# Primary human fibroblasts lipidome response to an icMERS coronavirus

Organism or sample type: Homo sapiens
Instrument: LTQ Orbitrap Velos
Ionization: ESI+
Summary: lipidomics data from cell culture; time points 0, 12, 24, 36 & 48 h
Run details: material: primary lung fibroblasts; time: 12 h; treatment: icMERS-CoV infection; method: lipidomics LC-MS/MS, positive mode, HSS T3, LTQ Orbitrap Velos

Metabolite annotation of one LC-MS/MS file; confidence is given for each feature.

{"title": 1, "rt_sec": 4250, "z": "1+", "parent_mz": 566.6224, "mz": [254.2846, 282.3160, 296.3315, 310.3473, 324.3632, 352.3943, 520.5819, 548.6133, 549.6171, 566.6235], "rel": [3, 3, 3, 2, 1, 2, 12, 4, 1, 100], "assignment": ["C17H36N+", "C19H40N+", "C20H42N+", "C21H44N+", "C22H46N+", "C24H50N+", "C36H74N+ loss of C2H6O", "C38H78N+ loss of H2O", "", "C38H80NO+ precursor"]}
Assignment: Composition C38H80NO+; not identified further. Likely class: Organonitrogen compounds.
Candidates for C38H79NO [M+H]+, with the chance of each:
N-ethyl-N-octadecyloctadecan-1-amine oxide, CCCCCCCCCCCCCCCCCC[N+]([O-])(CC)CCCCCCCCCCCCCCCCCC (30%)
CCCCCCCCCCCCCCCCCC[N+]([O-])(CCC)CCCCCCCCCCCCCCCCC (in silico) (3%)
other (67%)

{"title": 2, "rt_sec": 4310, "z": "1+", "parent_mz": 864.8001, "mz": [95.0853, 97.1009, 109.1011, 111.1168, 121.1010, 123.1169, 135.1169, 137.1327, 149.1324, 151.1481, 165.1640, 184.0735, 239.2371, 247.2416, 251.2369, 253.2528, 265.2526, 267.2685, 313.2742, 551.5036, 563.5038, 565.5186, 577.5185, 579.5344, 591.5347, 593.5489, 605.5502, 681.6380], "rel": [22, 12, 16, 5, 5, 11, 6, 6, 4, 4, 3, 13, 12, 3, 5, 4, 10, 3, 5, 18, 44, 67, 58, 29, 100, 6, 11, 5], "assignment": ["C7H11+", "C7H13+", "C8H13+", "C8H15+", "C9H13+", "C9H15+", "C10H15+", "C10H17+", "", "", "", "", "C16H31O+", "", "C17H31O+", "C17H33O+", "C18H33O+", "", "C19H37O3+", "C35H67O4+", "C36H67O4+", "C36H69O4+", "C37H69O4+", "C37H71O4+", "C38H71O4+", "C38H73O4+", "C39H73O4+", "C43H85O5+ loss of C11H21NO"]}
Assignment: Level 3: TG 51:1 | C54H102O6 | [M+NH4]+.

{"title": 3, "rt_sec": 4313, "z": "1+", "parent_mz": 890.8152, "mz": [95.0853, 97.1010, 109.1011, 111.1167, 121.1012, 123.1168, 135.1169, 137.1327, 149.1325, 151.1481, 163.1478, 165.1640, 184.0736, 239.2373, 247.2424, 251.2372, 265.2524, 279.2685, 339.2890, 563.5020, 565.5202, 577.5188, 589.5195, 591.5349, 603.5343, 605.5506, 617.5501, 619.5666], "rel": [16, 9, 13, 4, 8, 6, 10, 4, 6, 3, 3, 3, 6, 3, 4, 5, 15, 3, 4, 6, 3, 29, 34, 100, 27, 31, 30, 5], "assignment": ["C7H11+", "C7H13+", "C8H13+", "C8H15+", "C9H13+", "C9H15+", "C10H15+", "", "C11H17+", "", "", "", "", "", "C18H31+", "C17H31O+", "C18H33O+", "", "", "C36H67O4+", "", "C37H69O4+", "C38H69O4+", "C38H71O4+", "C39H71O4+", "C39H73O4+", "C40H73O4+", "C40H75O4+"]}
Assignment: Level 3: TG 53:2 | C56H104O6 | [M+NH4]+. Sum composition; the individual chains are not resolved.
